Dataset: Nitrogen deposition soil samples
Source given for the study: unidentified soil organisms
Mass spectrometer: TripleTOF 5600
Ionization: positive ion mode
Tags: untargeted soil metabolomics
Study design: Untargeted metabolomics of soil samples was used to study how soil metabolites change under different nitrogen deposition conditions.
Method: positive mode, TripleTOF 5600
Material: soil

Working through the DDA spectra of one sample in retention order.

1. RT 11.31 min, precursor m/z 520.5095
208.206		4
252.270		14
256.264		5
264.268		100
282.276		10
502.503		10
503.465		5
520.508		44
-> Ion formula C34H66NO2+; adduct and structure open. Likely class: Sphingolipids. Confidence 1.00.
Annotated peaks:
  m/z 208.206 C14H26N+
  m/z 252.270 C17H34N+
  m/z 256.264 C16H34NO+
  m/z 264.268 C18H34N+
  m/z 520.508 precursor

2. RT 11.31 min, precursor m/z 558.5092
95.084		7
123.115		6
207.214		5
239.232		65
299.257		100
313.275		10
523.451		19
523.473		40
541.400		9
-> diacylglycerol; DG 15:0_15:0; C33H64O5; [M+NH4]+.
Annotated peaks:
  m/z 95.084 C7H11+
  m/z 299.257 C18H35O3+
  m/z 313.275 C19H37O3+
  m/z 523.473 C33H63O4+ loss of H2O + NH3

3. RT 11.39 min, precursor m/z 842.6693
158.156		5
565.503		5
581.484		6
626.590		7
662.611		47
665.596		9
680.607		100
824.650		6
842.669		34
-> C48H92NO10+; most likely C48H91NO10 as [M+H]+. No structure assigned. Likely class: Sphingolipids. Confidence 0.95.
Annotated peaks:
  m/z 662.611 C42H80NO4+
  m/z 842.669 precursor

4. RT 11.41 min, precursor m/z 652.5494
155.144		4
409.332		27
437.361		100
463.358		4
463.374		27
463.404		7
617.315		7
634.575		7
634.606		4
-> Level 3: TG 36:2 | C39H70O6 | [M+NH4]+.
Annotated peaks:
  m/z 155.144 C10H19O+
  m/z 409.332 C25H45O4+
  m/z 437.361 C27H49O4+

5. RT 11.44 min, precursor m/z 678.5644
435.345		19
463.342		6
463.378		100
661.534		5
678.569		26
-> Lipid: TG 38:3 (C41H72O6, [M+NH4]+). Only the total of carbons and double bonds is known.
Annotated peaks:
  m/z 435.345 C27H47O4+
  m/z 463.342 C28H47O5+
  m/z 463.378 C29H51O4+
  m/z 678.569 precursor
